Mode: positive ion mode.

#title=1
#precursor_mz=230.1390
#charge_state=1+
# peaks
(195.1017 100.0)(C11H15O3+ loss of H2O + NH3) (213.1123 88.8)(C11H17O4+ loss of NH3) (177.0912 82.8)(C11H13O2+ loss of 2 H2O + NH3) (113.0598 26.5) (149.0963 23.5)(C10H13O+ loss of CH7NO3)
(159.0806 8.5)(C11H11O+ loss of H9NO3) (107.0856 7.3)(C8H11+) (95.0492 7.1)(C6H7O+) (167.1069 6.7)(C10H15O2+ loss of CH5NO2) (131.0856 6.5)(C10H11+ loss of CH9NO4)
(230.1388 3.8)(C11H20NO4+ (precursor)) (135.0804 3.8)(C9H11O+ loss of C2H9NO3) (117.0700 3.7)(C9H9+) (105.0337 2.4)
$$$$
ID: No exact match. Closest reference: Isolactarorufin, CC1(C)CC2C(C1)C(C)(O)C13CC1(COC3=O)C2O ([M+NH4]+ 284.1856), shifted by -54.0470 (-C4H6). Likely C11H16O4, observed as [M+NH4]+. The formula is firmer than the structure. It comes off at 261 s.

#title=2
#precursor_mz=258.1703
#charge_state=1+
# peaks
(140.1071 100.0)(C8H14NO+) (205.1226 29.8)(C13H17O2+ loss of 2 H2O + NH3) (223.1330 21.3)(C13H19O3+ loss of H2O + NH3) (241.1436 19.2)(C13H21O4+ loss of NH3) (258.1700 18.7)(C13H24NO4+ (precursor))
(165.0913 12.5)(C10H13O2+ loss of C3H11NO2) (158.1177 11.9)(C8H16NO2+) (95.0492 11.5)(C6H7O+) (223.0989 8.8) (107.0492 8.7)(C7H7O+)
(163.1122 8.7)(C11H15O+ loss of C2H9NO3) (159.1171 8.6)(C12H15+ loss of CH9NO4) (241.1067 8.4) (222.1210 7.9) (187.1122 7.4)(C13H15O+ loss of H9NO3)
(195.1012 5.4)(C11H15O3+ loss of C2H9NO) (177.1274 5.3)(C12H17O+ loss of CH7NO3) (163.0759 5.0)(C10H11O2+ loss of C3H13NO2) (177.0914 4.8)(C11H13O2+ loss of C2H11NO2) (145.1011 4.7)(C11H13+)
(181.0856 4.3)(C10H13O3+ loss of C3H11NO) (194.1258 4.0)
$$$$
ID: Composition C13H24NO4+; not identified further. Estimated probability 0.98. It comes off at 261 s.

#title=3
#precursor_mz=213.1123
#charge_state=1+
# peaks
(177.0912 100.0)(C11H13O2+ loss of 2 H2O) (149.0963 39.2)(C10H13O+ loss of CH2O2 + H2O) (195.1017 31.1)(C11H15O3+ loss of H2O) (159.0806 21.0)(C11H11O+ loss of 3 H2O) (213.1124 20.0)(C11H17O4+ (precursor))
(107.0856 16.8)(C8H11+) (131.0857 16.6)(C10H11+ loss of CH6O4) (95.0492 14.2)(C6H7O+) (117.0700 10.3)(C9H9+ loss of C2H8O4) (167.1068 7.9)(C10H15O2+ loss of CH2O2)
(111.0442 5.9)(C6H7O2+) (135.0806 5.5)(C9H11O+ loss of C2H6O3) (121.1014 4.8) (93.0699 4.3)(C7H9+) (91.0543 4.0)
(113.0599 3.9) (83.0494 3.6) (105.0702 3.1) (97.0649 3.0) (153.0914 2.8)
(79.0545 2.8) (109.0649 2.2)
$$$$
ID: Composition C11H17O4+; not identified further. Estimated probability 1.00. It comes off at 262 s.

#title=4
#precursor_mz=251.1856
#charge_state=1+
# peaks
(117.0911 100.0)(C6H13O2+) (251.1850 24.8)(C12H27O5+ (precursor)) (175.1331 17.1)(C9H19O3+ loss of C3H8O2) (95.0493 5.8)(C6H7O+) (99.0805 4.6)(C6H11O+)
(135.1014 3.8) (91.8921 3.8) (115.0754 3.3) (97.0651 3.0) (193.1435 2.7)
(81.0701 2.6) (173.0962 2.4) (191.1074 2.4) (99.0443 2.3)
$$$$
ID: C12H27O5+; most likely C12H26O5 as [M+H]+. No structure assigned. Likely class: Organooxygen compounds. Estimated probability 0.97. It comes off at 264 s.
Possible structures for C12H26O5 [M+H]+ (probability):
0.29 CC(O)COCC(C)OC(C)COCC(C)O
0.18 Tetrapropylene glycol, CC(O)COC(C)COC(C)COC(C)CO
0.17 CC(O)COC(C)COCC(C)OCC(C)O
0.09 1-[2-[2-(2-hydroxypropoxy)propoxy]propoxy]propan-2-ol, CC(O)COCC(C)OCC(C)OCC(C)O
0.09 3-[3-[3-(3-hydroxypropoxy)propoxy]propoxy]propan-1-ol, OCCCOCCCOCCCOCCCO
0.18 something else

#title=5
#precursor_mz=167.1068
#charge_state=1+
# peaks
(95.0493 100.0)(C6H7O+ loss of C4H8O) (109.0650 87.4)(C7H9O+ loss of C3H6O) (84.9599 19.0) (107.0857 6.5)(C8H11+ loss of C2H4O2) (149.0963 4.1)(C10H13O+ loss of H2O)
(167.1068 4.1)(C10H15O2+ (precursor)) (99.0442 3.7) (102.9704 3.5) (121.1013 2.5) (139.0755 2.2)
$$$$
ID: Composition C10H15O2+; not identified further. Estimated probability 1.00. It comes off at 264 s.

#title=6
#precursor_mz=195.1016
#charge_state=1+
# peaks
(195.1018 100.0)(C11H15O3+ (precursor)) (111.0442 87.3)(C6H7O2+ loss of C5H8O) (149.0963 65.6)(C10H13O+ loss of CH2O2) (177.0910 59.9)(C11H13O2+ loss of H2O) (131.0857 24.1)(C10H11+ loss of CH2O2 + H2O)
(135.0805 22.2)(C9H11O+ loss of C2H4O2) (107.0856 21.0)(C8H11+ loss of C3H4O3) (159.0806 18.7)(C11H11O+ loss of 2 H2O) (85.0286 18.3)(C4H5O2+) (89.0599 16.3)
(95.0492 15.6)(C6H7O+) (93.0701 14.2)(C7H9+) (109.0649 13.4)(C7H9O+ loss of C4H6O2) (121.1014 11.7) (153.0911 10.6)(C9H13O2+ loss of C2H2O)
(79.0546 9.9)(C6H7+) (123.0443 9.7)(C7H7O2+ loss of C4H8O) (125.0966 8.0)(C8H13O+ loss of C3H2O2) (117.0696 7.3)(C9H9+ loss of C2H6O3) (105.0699 7.2)(C8H9+ loss of C3H6O3)
(91.0546 6.9)(C7H7+) (137.0600 5.9)(C8H9O2+ loss of C3H6O)
$$$$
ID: Composition C11H15O3+; not identified further. Estimated probability 0.99. It comes off at 264 s.

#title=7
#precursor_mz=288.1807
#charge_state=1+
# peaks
(225.1124 100.0)(C12H17O4+ loss of C2H9NO) (179.1070 88.9)(C11H15O2+) (207.1019 78.2)(C12H15O3+ loss of C2H11NO2) (253.1444 49.0)(C14H21O4+ loss of H2O + NH3) (235.1331 47.9)(C14H19O3+ loss of 2 H2O + NH3)
(161.0965 37.1)(C11H13O+) (189.0915 34.6)(C12H13O2+ loss of C2H13NO3) (197.1174 33.3)(C11H17O3+ loss of C3H9NO2) (243.1234 29.8)(C12H19O5+ loss of C2H7N) (288.1814 29.7)(C14H26NO5+ (precursor))
(217.1226 26.7)(C14H17O2+ loss of H9NO3) (99.0440 24.9)(C5H7O2+) (211.0965 23.6)(C11H15O4+ loss of C3H11NO) (253.1071 23.0) (95.0492 22.9)(C6H7O+)
(113.0597 21.8)(C6H9O2+) (271.1177 21.0) (221.1175 18.2)(C13H17O3+ loss of CH9NO2) (239.0916 17.6) (225.1487 17.1)(C13H21O3+ loss of CH5NO2)
(193.0860 16.1)(C11H13O3+ loss of C3H13NO2) (165.0911 16.0)
$$$$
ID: C14H26NO5+; most likely C14H22O5 as [M+NH4]+. No structure assigned. Estimated probability 0.94. It comes off at 265 s.

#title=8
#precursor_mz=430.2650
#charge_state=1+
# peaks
(87.0442 100.0)(C4H7O2+) (89.0598 17.1)(C4H9O2+) (133.0860 10.9) (103.0391 4.5)(C4H7O3+) (413.2385 4.5)(C18H37O10+ loss of NH3)
(177.1122 2.8) (131.0704 2.8) (219.1231 2.3)
$$$$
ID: C18H40NO10+; most likely C18H36O10 as [M+NH4]+. No structure assigned. Estimated probability 1.00. It comes off at 266 s.
Possible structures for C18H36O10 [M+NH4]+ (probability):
0.19 CC(=O)OCCOCCOCCOCCOCCOCCOCCOCCO (in silico)
0.04 OCCOCCOCCOC=COCCOCCOCCOCCOCCO
0.77 something else

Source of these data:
Source given for the study: Ocean Environmental Samples
MS platform: Q Exactive
Sample metadata: method: Q Exactive LC-MS
Dataset: 220420 PlumesBlooms EnvMetabOrbi
MassIVE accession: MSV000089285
